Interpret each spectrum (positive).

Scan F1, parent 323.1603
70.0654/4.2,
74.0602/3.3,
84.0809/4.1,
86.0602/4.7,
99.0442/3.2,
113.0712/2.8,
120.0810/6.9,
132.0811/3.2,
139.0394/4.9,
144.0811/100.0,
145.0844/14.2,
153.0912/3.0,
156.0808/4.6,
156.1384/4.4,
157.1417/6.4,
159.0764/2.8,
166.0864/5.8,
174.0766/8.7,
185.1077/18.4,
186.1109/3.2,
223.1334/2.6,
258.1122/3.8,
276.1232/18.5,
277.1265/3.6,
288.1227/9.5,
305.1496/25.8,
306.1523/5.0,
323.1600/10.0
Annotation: Likely formula C16H22N2O5 ([M+H]+, ion C16H23N2O5+). tR 78 s.
Assigned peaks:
- 323.1600 C16H23N2O5+ precursor
- 305.1496 C16H21N2O4+ (H2O lost)
- 288.1227 C16H18NO4+ (H2O + NH3 lost)
- 276.1232 C15H18NO4+ (CH5NO lost)
- 185.1077 C12H13N2+
- 174.0766 C7H12NO4+
- 166.0864 C9H12NO2+
- 156.1384 C9H18NO+
- 156.0808 C11H10N+
- 144.0811 C10H10N+
- 139.0394 C7H7O3+
- 120.0810 C8H10N+
- 86.0602 C4H8NO+
- 84.0809 C5H10N+
- 70.0654 C4H8N+

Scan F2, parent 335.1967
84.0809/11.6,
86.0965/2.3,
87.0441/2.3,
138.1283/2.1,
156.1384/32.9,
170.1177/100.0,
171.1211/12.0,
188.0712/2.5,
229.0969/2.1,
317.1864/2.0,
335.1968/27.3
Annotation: Likely formula C18H26N2O4 ([M+H]+, ion C18H27N2O4+). tR 84 s.
Assigned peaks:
- 335.1968 C18H27N2O4+ precursor
- 170.1177 C9H16NO2+
- 156.1384 C9H18NO+
- 84.0809 C5H10N+

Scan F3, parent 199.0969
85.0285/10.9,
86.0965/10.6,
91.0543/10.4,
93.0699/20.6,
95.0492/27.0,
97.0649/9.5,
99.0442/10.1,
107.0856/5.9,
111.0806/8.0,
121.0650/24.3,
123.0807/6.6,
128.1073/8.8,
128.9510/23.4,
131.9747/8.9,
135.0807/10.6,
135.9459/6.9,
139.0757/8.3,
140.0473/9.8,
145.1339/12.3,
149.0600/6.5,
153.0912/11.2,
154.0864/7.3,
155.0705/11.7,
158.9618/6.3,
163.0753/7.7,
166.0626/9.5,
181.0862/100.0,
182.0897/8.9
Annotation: Precursor ion composition C10H15O4+; no structure assigned. tR 88 s.
Assigned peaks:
- 181.0862 C10H13O3+ (H2O lost)
- 163.0753 C10H11O2+ (2 H2O lost)
- 155.0705 C8H11O3+ (C2H4O lost)
- 153.0912 C9H13O2+ (CH2O2 lost)
- 149.0600 C9H9O2+ (CH6O2 lost)
- 139.0757 C8H11O2+ (C2H4O2 lost)
- 135.0807 C9H11O+ (CH2O2 + H2O lost)
- 123.0807 C8H11O+ (C2H4O3 lost)
- 121.0650 C8H9O+ (C2H6O3 lost)
- 111.0806 C7H11O+ (C3H4O3 lost)
- 107.0856 C8H11+ (C2H4O4 lost)
- 99.0442 C5H7O2+
- 97.0649 C6H9O+
- 95.0492 C6H7O+
- 93.0699 C7H9+
- 91.0543 C7H7+
- 85.0285 C4H5O2+

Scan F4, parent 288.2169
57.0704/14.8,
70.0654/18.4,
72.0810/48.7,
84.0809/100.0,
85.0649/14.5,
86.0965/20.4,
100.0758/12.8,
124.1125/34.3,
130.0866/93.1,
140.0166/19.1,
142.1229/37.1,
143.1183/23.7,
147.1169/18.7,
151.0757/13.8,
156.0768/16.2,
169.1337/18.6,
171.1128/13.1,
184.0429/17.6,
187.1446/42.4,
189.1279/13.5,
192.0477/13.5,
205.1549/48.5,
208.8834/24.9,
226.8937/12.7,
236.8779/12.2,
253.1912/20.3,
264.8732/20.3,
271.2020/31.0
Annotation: The ion is C15H30NO4+. tR 71 s.
Assigned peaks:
- 189.1279 C13H17O+ (C2H13NO3 lost)
- 151.0757 C9H11O2+
- 147.1169 C11H15+
- 142.1229 C8H16NO+
- 130.0866 C6H12NO2+
- 124.1125 C8H14N+
- 100.0758 C5H10NO+
- 86.0965 C5H12N+
- 85.0649 C5H9O+
- 84.0809 C5H10N+
- 72.0810 C4H10N+
- 70.0654 C4H8N+
- 57.0704 C4H9+

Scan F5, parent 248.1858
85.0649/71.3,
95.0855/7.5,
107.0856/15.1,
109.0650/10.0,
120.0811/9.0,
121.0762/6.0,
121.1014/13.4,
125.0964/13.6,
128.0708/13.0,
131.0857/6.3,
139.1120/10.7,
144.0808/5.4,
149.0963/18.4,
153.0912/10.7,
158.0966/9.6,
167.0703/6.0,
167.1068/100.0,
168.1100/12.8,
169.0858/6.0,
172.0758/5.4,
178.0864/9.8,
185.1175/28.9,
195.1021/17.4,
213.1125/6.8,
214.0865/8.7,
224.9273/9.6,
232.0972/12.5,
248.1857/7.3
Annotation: Likely formula C12H22O4 ([M+NH4]+, ion C12H26NO4+). tR 89 s.
Assigned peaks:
- 248.1857 C12H26NO4+ precursor
- 185.1175 C10H17O3+ (C2H9NO lost)
- 167.1068 C10H15O2+ (C2H11NO2 lost)
- 153.0912 C9H13O2+ (C3H13NO2 lost)
- 149.0963 C10H13O+ (C2H13NO3 lost)
- 139.1120 C9H15O+
- 131.0857 C10H11+
- 125.0964 C8H13O+
- 121.1014 C9H13+
- 109.0650 C7H9O+
- 107.0856 C8H11+
- 95.0855 C7H11+
- 85.0649 C5H9O+

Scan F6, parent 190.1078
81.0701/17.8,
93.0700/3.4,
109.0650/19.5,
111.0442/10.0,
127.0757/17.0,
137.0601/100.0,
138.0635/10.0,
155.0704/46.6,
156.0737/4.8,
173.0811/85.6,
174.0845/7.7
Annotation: Likely formula C8H12O4 ([M+NH4]+, ion C8H16NO4+). tR 85 s.
Assigned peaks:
- 173.0811 C8H13O4+ (NH3 lost)
- 155.0704 C8H11O3+ (H2O + NH3 lost)
- 137.0601 C8H9O2+ (2 H2O + NH3 lost)
- 127.0757 C7H11O2+ (CH5NO2 lost)
- 111.0442 C6H7O2+ (C2H9NO2 lost)
- 109.0650 C7H9O+ (CH7NO3 lost)
- 81.0701 C6H9+

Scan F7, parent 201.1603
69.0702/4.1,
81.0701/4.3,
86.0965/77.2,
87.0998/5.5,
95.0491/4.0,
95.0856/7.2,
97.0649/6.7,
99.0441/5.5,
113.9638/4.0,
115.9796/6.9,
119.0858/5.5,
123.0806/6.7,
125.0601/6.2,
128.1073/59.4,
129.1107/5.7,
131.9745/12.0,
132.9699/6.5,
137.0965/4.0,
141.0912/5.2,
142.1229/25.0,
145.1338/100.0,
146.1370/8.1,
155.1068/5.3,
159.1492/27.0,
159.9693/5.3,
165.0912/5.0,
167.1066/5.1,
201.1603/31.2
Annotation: Level 3: C10H20N2O2 | [M+H]+ | CCC(=O)NCCCCCNC(C)=O or isomer. tR 82 s.
Assigned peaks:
- 201.1603 C10H21N2O2+ precursor
- 159.1492 C8H19N2O+ (C2H2O lost)
- 145.1338 C7H17N2O+ (C3H4O lost)
- 142.1229 C8H16NO+ (C2H5NO lost)
- 128.1073 C7H14NO+ (C3H7NO lost)
- 95.0491 C6H7O+
- 86.0965 C5H12N+
- 69.0702 C5H9+

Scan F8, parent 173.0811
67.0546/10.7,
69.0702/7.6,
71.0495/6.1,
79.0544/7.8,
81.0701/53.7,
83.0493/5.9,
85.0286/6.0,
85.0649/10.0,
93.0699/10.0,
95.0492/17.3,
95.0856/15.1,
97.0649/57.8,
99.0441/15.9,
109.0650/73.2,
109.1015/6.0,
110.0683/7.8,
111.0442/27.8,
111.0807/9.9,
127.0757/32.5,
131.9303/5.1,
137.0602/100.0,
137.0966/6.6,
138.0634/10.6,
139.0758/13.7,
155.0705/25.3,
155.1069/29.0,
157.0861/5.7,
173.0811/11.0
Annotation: The ion is C8H13O4+. tR 83 s.
Assigned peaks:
- 173.0811 C8H13O4+ precursor
- 155.0705 C8H11O3+ (H2O lost)
- 137.0602 C8H9O2+ (2 H2O lost)
- 127.0757 C7H11O2+ (CH2O2 lost)
- 111.0807 C7H11O+ (CH2O3 lost)
- 111.0442 C6H7O2+ (C2H6O2 lost)
- 109.0650 C7H9O+ (CH2O2 + H2O lost)
- 99.0441 C5H7O2+ (C3H6O2 lost)
- 97.0649 C6H9O+ (C2H4O3 lost)
- 95.0856 C7H11+ (CH2O4 lost)
- 95.0492 C6H7O+ (C2H6O3 lost)
- 93.0699 C7H9+ (CH4O4 lost)
- 85.0649 C5H9O+ (C3H4O3 lost)
- 85.0286 C4H5O2+ (C4H8O2 lost)
- 83.0493 C5H7O+ (C3H6O3 lost)
- 81.0701 C6H9+ (C2H4O4 lost)
- 79.0544 C6H7+ (C2H6O4 lost)
- 71.0495 C4H7O+
- 69.0702 C5H9+
- 67.0546 C5H7+

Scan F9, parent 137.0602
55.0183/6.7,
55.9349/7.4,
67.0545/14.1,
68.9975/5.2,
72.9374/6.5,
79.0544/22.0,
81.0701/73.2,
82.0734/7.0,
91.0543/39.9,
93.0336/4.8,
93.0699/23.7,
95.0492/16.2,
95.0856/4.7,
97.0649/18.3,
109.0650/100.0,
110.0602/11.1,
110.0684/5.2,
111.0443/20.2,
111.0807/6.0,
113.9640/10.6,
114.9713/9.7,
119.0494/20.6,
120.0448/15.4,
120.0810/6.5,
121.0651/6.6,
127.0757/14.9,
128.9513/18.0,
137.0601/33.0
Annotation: The ion is C8H9O2+. tR 83 s.
Assigned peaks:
- 137.0601 C8H9O2+ precursor
- 119.0494 C8H7O+ (H2O lost)
- 111.0443 C6H7O2+ (C2H2 lost)
- 109.0650 C7H9O+ (CO lost)
- 95.0492 C6H7O+ (C2H2O lost)
- 93.0699 C7H9+ (CO2 lost)
- 93.0336 C6H5O+ (C2H4O lost)
- 91.0543 C7H7+ (CH2O2 lost)
- 81.0701 C6H9+ (C2O2 lost)
- 79.0544 C6H7+ (C2H2O2 lost)
- 68.9975 C3HO2+ (C5H8 lost)
- 67.0545 C5H7+ (C3H2O2 lost)
- 55.0183 C3H3O+ (C5H6O lost)

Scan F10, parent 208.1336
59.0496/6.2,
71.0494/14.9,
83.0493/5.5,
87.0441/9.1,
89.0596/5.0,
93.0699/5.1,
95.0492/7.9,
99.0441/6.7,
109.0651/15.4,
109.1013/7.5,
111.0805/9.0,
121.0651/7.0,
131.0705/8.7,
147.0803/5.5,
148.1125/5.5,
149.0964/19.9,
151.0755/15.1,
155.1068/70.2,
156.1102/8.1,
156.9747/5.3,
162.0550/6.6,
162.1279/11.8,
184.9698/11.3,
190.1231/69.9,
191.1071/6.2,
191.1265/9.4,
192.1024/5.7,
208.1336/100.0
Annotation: Tentative composition C12H18NO2+. tR 78 s.
Assigned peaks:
- 208.1336 C12H18NO2+ precursor
- 192.1024 C11H14NO2+ (CH4 lost)
- 191.1071 C12H15O2+ (NH3 lost)
- 190.1231 C12H16NO+ (H2O lost)
- 162.1279 C11H16N+ (CH2O2 lost)
- 155.1068 C9H15O2+ (C3H3N lost)
- 151.0755 C9H11O2+ (C3H7N lost)
- 149.0964 C10H13O+ (C2H5NO lost)
- 148.1125 C10H14N+ (C2H4O2 lost)
- 147.0803 C10H11O+ (C2H7NO lost)
- 121.0651 C8H9O+ (C4H9NO lost)
- 111.0805 C7H11O+ (C5H7NO lost)
- 109.1013 C8H13+ (C4H5NO2 lost)
- 109.0651 C7H9O+ (C5H9NO lost)
- 99.0441 C5H7O2+
- 95.0492 C6H7O+
- 93.0699 C7H9+
- 87.0441 C4H7O2+
- 83.0493 C5H7O+
- 71.0494 C4H7O+
- 59.0496 C3H7O+

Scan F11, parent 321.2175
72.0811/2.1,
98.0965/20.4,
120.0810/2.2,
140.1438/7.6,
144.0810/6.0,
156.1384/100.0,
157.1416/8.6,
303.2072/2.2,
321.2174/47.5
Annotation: Likely formula C18H28N2O3 ([M+H]+, ion C18H29N2O3+). tR 88 s.
Assigned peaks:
- 321.2174 C18H29N2O3+ precursor
- 156.1384 C9H18NO+
- 144.0810 C10H10N+
- 140.1438 C9H18N+
- 98.0965 C6H12N+

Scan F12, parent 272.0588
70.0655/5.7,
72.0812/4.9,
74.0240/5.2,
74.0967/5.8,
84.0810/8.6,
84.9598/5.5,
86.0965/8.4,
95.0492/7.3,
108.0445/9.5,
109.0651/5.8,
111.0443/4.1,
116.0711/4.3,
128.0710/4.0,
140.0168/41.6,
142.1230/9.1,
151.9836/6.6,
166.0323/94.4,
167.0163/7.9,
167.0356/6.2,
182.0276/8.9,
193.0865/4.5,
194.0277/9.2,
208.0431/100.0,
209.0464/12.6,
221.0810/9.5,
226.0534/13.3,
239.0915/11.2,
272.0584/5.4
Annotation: Likely formula C11H13NO5S ([M+H]+, ion C11H14NO5S+). tR 85 s.
Assigned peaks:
- 272.0584 C11H14NO5S+ precursor
- 226.0534 C10H12NO3S+ (CH2O2 lost)
- 208.0431 C10H10NO2S+ (CH2O2 + H2O lost)
- 194.0277 C9H8NO2S+ (C2H6O3 lost)
- 193.0865 C11H13O3+ (HNO2S lost)
- 182.0276 C8H8NO2S+ (C3H6O3 lost)
- 167.0163 C8H7O2S+
- 166.0323 C8H8NOS+
- 140.0168 C6H6NOS+
- 128.0710 C6H10NO2+
- 116.0711 C5H10NO2+
- 111.0443 C6H7O2+
- 109.0651 C7H9O+
- 108.0445 C6H6NO+
- 95.0492 C6H7O+
- 84.0810 C5H10N+
- 74.0240 C2H4NO2+
- 72.0812 C4H10N+
- 70.0655 C4H8N+
Ranked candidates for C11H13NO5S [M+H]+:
- CC(=O)Nc1ccc(O)c(SCC(O)C(=O)O)c1 (in silico): 0.22
- none of these: 0.78

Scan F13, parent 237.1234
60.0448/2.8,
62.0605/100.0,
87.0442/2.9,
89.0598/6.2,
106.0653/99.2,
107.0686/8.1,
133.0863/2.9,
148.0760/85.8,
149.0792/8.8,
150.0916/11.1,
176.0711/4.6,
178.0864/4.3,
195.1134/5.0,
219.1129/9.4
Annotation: Likely formula C12H16N2O3 ([M+H]+, ion C12H17N2O3+). tR 87 s.
Assigned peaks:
- 219.1129 C12H15N2O2+ (H2O lost)
- 195.1134 C10H15N2O2+ (C2H2O lost)
- 178.0864 C10H12NO2+ (C2H5NO lost)
- 176.0711 C10H10NO2+ (C2H7NO lost)
- 150.0916 C9H12NO+ (C3H5NO2 lost)
- 148.0760 C9H10NO+ (C3H7NO2 lost)
- 106.0653 C7H8N+
- 62.0605 C2H8NO+

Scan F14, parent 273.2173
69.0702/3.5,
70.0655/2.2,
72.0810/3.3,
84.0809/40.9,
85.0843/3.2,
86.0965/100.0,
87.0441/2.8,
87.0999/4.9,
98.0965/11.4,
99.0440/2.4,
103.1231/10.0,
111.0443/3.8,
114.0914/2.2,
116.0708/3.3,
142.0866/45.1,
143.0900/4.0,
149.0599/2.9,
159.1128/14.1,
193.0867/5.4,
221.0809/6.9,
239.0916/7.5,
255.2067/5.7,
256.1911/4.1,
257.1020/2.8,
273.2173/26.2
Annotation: Likely formula C14H28N2O3 ([M+H]+, ion C14H29N2O3+). tR 73 s.
Assigned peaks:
- 273.2173 C14H29N2O3+ precursor
- 256.1911 C14H26NO3+ (NH3 lost)
- 255.2067 C14H27N2O2+ (H2O lost)
- 159.1128 C7H15N2O2+
- 142.0866 C7H12NO2+
- 103.1231 C5H15N2+
- 98.0965 C6H12N+
- 86.0965 C5H12N+
- 84.0809 C5H10N+

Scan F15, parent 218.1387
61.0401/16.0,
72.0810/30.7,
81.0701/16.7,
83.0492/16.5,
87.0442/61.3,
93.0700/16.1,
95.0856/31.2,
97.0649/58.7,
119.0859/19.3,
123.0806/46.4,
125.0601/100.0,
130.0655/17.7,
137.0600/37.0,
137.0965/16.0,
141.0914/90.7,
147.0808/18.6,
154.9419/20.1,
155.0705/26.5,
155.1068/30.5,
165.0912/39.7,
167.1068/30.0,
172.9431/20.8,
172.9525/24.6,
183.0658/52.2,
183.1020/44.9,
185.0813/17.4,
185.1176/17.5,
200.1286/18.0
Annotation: The ion is C10H20NO4+. tR 72 s.
Assigned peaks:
- 200.1286 C10H18NO3+ (H2O lost)
- 183.1020 C10H15O3+ (H2O + NH3 lost)
- 165.0912 C10H13O2+ (2 H2O + NH3 lost)
- 155.1068 C9H15O2+ (CH5NO2 lost)
- 155.0705 C8H11O3+ (C2H9NO lost)
- 147.0808 C10H11O+ (H9NO3 lost)
- 141.0914 C8H13O2+ (C2H7NO2 lost)
- 137.0965 C9H13O+ (CH7NO3 lost)
- 137.0600 C8H9O2+ (C2H11NO2 lost)
- 125.0601 C7H9O2+ (C3H11NO2 lost)
- 123.0806 C8H11O+ (C2H9NO3 lost)
- 119.0859 C9H11+ (CH9NO4 lost)
- 97.0649 C6H9O+
- 95.0856 C7H11+
- 93.0700 C7H9+
- 87.0442 C4H7O2+
- 83.0492 C5H7O+
- 81.0701 C6H9+

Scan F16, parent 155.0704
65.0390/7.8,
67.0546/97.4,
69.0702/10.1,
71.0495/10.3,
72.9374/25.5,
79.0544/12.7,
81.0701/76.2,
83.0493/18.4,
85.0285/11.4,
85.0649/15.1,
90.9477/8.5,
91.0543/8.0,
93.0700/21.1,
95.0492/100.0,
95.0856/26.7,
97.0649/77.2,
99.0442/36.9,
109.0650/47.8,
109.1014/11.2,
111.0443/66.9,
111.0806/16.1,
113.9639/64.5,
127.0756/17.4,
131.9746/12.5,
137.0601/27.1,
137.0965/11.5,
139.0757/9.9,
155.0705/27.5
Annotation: The ion is C8H11O3+. tR 84 s.
Assigned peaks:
- 155.0705 C8H11O3+ precursor
- 137.0601 C8H9O2+ (H2O lost)
- 127.0756 C7H11O2+ (CO lost)
- 111.0806 C7H11O+ (CO2 lost)
- 111.0443 C6H7O2+ (C2H4O lost)
- 109.0650 C7H9O+ (CH2O2 lost)
- 99.0442 C5H7O2+ (C3H4O lost)
- 97.0649 C6H9O+ (C2H2O2 lost)
- 95.0492 C6H7O+ (C2H4O2 lost)
- 93.0700 C7H9+ (CH2O3 lost)
- 91.0543 C7H7+ (CH2O2 + H2O lost)
- 85.0649 C5H9O+ (C3H2O2 lost)
- 85.0285 C4H5O2+ (C4H6O lost)
- 83.0493 C5H7O+ (C3H4O2 lost)
- 81.0701 C6H9+ (C2H2O3 lost)
- 79.0544 C6H7+ (C2H4O3 lost)
- 71.0495 C4H7O+ (C4H4O2 lost)
- 69.0702 C5H9+ (C3H2O3 lost)
- 67.0546 C5H7+ (C3H4O3 lost)
- 65.0390 C5H5+ (C3H6O3 lost)

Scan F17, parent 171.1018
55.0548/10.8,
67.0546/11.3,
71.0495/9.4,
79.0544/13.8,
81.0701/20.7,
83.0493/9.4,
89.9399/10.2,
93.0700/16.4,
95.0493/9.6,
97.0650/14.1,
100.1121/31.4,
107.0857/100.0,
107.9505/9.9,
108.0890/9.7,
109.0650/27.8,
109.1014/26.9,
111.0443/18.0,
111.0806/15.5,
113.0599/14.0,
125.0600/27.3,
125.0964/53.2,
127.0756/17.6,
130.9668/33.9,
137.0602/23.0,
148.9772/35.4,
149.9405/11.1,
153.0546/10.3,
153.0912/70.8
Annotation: Likely formula C9H14O3 ([M+H]+, ion C9H15O3+). tR 71 s.
Assigned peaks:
- 153.0912 C9H13O2+ (H2O lost)
- 137.0602 C8H9O2+ (CH6O lost)
- 127.0756 C7H11O2+ (C2H4O lost)
- 125.0964 C8H13O+ (CH2O2 lost)
- 125.0600 C7H9O2+ (C2H6O lost)
- 113.0599 C6H9O2+ (C3H6O lost)
- 111.0806 C7H11O+ (C2H4O2 lost)
- 111.0443 C6H7O2+ (C3H8O lost)
- 109.1014 C8H13+ (CH2O3 lost)
- 109.0650 C7H9O+ (C2H6O2 lost)
- 107.0857 C8H11+ (CH2O2 + H2O lost)
- 97.0650 C6H9O+ (C3H6O2 lost)
- 95.0493 C6H7O+ (C3H8O2 lost)
- 93.0700 C7H9+ (C2H6O3 lost)
- 83.0493 C5H7O+ (C4H8O2 lost)
- 81.0701 C6H9+ (C3H6O3 lost)
- 79.0544 C6H7+ (C3H8O3 lost)
- 71.0495 C4H7O+
- 67.0546 C5H7+
- 55.0548 C4H7+

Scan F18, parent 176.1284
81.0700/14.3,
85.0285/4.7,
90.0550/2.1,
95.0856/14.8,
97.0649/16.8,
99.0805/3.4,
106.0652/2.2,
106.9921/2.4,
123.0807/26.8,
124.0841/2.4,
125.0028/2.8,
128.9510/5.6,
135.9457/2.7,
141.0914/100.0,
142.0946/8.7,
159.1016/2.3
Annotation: Likely formula C8H14O3 ([M+NH4]+, ion C8H18NO3+). tR 88 s.
Assigned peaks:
- 141.0914 C8H13O2+ (H2O + NH3 lost)
- 123.0807 C8H11O+ (2 H2O + NH3 lost)
- 97.0649 C6H9O+ (C2H9NO2 lost)
- 95.0856 C7H11+ (CH7NO3 lost)
- 85.0285 C4H5O2+ (C4H13NO lost)
- 81.0700 C6H9+ (C2H9NO3 lost)
Ranked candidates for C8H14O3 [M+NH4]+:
- 5-ethyl-5-[(1R)-1-hydroxyethyl]oxolan-2-one, CCC1(C(C)O)CCC(=O)O1: 0.05
- 4-ethyl-5-oxohexanoic acid, CCC(CCC(=O)O)C(C)=O: 0.05
- 6-(1-hydroxyethyl)-5-methyloxan-2-one, CC(O)C1OC(=O)CCC1C: 0.04
- none of these: 0.86

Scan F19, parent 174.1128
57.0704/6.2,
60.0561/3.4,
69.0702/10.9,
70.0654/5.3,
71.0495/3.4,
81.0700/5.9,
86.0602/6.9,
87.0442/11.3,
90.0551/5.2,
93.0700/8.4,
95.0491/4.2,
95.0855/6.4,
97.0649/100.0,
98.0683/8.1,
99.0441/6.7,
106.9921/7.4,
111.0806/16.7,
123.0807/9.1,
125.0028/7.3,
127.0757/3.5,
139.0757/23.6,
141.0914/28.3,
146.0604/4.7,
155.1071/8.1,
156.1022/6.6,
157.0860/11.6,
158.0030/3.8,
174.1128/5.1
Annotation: The ion is C8H16NO3+. tR 77 s.
Assigned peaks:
- 174.1128 C8H16NO3+ precursor
- 157.0860 C8H13O3+ (NH3 lost)
- 156.1022 C8H14NO2+ (H2O lost)
- 139.0757 C8H11O2+ (H2O + NH3 lost)
- 111.0806 C7H11O+ (CH5NO2 lost)
- 99.0441 C5H7O2+ (C3H9NO lost)
- 97.0649 C6H9O+ (C2H7NO2 lost)
- 95.0855 C7H11+ (CH5NO3 lost)
- 95.0491 C6H7O+ (C2H9NO2 lost)
- 93.0700 C7H9+ (CH7NO3 lost)
- 87.0442 C4H7O2+ (C4H9NO lost)
- 81.0700 C6H9+ (C2H7NO3 lost)
- 69.0702 C5H9+
- 57.0704 C4H9+

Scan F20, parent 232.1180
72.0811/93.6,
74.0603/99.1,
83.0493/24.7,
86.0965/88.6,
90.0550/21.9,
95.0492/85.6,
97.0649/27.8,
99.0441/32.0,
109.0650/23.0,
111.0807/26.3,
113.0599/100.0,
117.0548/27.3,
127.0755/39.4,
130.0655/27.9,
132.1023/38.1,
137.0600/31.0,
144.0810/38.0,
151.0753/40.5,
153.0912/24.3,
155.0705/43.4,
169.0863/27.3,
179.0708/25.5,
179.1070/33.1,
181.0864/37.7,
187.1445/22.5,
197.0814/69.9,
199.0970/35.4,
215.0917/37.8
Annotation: The ion is C10H18NO5+. tR 81 s.
Assigned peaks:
- 215.0917 C10H15O5+ (NH3 lost)
- 197.0814 C10H13O4+ (H2O + NH3 lost)
- 179.0708 C10H11O3+ (2 H2O + NH3 lost)
- 169.0863 C9H13O3+ (CH5NO2 lost)
- 155.0705 C8H11O3+ (C2H7NO2 lost)
- 153.0912 C9H13O2+ (CH5NO3 lost)
- 151.0753 C9H11O2+ (CH7NO3 lost)
- 137.0600 C8H9O2+ (C2H9NO3 lost)
- 132.1023 C6H14NO2+
- 130.0655 C9H8N+
- 127.0755 C7H11O2+
- 117.0548 C5H9O3+
- 113.0599 C6H9O2+
- 111.0807 C7H11O+
- 109.0650 C7H9O+
- 99.0441 C5H7O2+
- 97.0649 C6H9O+
- 95.0492 C6H7O+
- 90.0550 C3H8NO2+
- 86.0965 C5H12N+
- 83.0493 C5H7O+
- 74.0603 C3H8NO+
- 72.0811 C4H10N+

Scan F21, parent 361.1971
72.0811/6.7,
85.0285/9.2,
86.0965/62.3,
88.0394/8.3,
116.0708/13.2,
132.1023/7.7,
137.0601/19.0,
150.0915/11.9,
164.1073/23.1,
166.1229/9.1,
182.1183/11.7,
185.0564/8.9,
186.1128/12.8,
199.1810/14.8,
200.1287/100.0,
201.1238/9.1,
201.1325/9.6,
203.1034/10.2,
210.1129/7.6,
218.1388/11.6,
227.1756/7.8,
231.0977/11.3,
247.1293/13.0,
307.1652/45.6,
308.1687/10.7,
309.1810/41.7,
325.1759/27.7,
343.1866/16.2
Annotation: Likely formula C16H28N2O7 ([M+H]+, ion C16H29N2O7+). tR 80 s.
Assigned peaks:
- 343.1866 C16H27N2O6+ (H2O lost)
- 325.1759 C16H25N2O5+ (2 H2O lost)
- 307.1652 C16H23N2O4+ (3 H2O lost)
- 247.1293 C10H19N2O5+
- 231.0977 C9H15N2O5+
- 227.1756 C12H23N2O2+
- 218.1388 C10H20NO4+
- 210.1129 C11H16NO3+
- 203.1034 C8H15N2O4+
- 201.1238 C9H17N2O3+
- 200.1287 C10H18NO3+
- 199.1810 C11H23N2O+
- 186.1128 C9H16NO3+
- 185.0564 C7H9N2O4+
- 182.1183 C10H16NO2+
- 166.1229 C10H16NO+
- 164.1073 C10H14NO+
- 150.0915 C9H12NO+
- 137.0601 C8H9O2+
- 132.1023 C6H14NO2+
- 116.0708 C5H10NO2+
- 88.0394 C3H6NO2+
- 86.0965 C5H12N+
- 85.0285 C4H5O2+
- 72.0811 C4H10N+

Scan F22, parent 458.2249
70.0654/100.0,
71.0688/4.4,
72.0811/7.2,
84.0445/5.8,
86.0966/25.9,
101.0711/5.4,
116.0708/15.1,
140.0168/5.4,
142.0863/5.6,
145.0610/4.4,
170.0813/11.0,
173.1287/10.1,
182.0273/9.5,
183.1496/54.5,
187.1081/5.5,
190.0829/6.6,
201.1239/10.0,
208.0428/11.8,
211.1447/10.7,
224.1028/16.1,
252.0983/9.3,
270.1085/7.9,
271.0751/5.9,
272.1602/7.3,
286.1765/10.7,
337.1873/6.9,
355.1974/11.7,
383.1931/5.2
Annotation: Likely formula C19H31N5O8 ([M+H]+, ion C19H32N5O8+). Class: Polypeptides. tR 82 s.
Assigned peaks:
- 383.1931 C17H27N4O6+ (C2H5NO2 lost)
- 355.1974 C16H27N4O5+
- 286.1765 C13H24N3O4+
- 272.1602 C12H22N3O4+
- 270.1085 C11H16N3O5+
- 252.0983 C11H14N3O4+
- 224.1028 C10H14N3O3+
- 211.1447 C11H19N2O2+
- 201.1239 C9H17N2O3+
- 190.0829 C6H12N3O4+
- 187.1081 C8H15N2O3+
- 183.1496 C10H19N2O+
- 173.1287 C8H17N2O2+
- 170.0813 C8H12NO3+
- 145.0610 C5H9N2O3+
- 142.0863 C7H12NO2+
- 116.0708 C5H10NO2+
- 101.0711 C4H9N2O+
- 86.0966 C5H12N+
- 84.0445 C4H6NO+
- 72.0811 C4H10N+
- 70.0654 C4H8N+

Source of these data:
Species: Homo sapiens
Acquired on: Q Exactive
Study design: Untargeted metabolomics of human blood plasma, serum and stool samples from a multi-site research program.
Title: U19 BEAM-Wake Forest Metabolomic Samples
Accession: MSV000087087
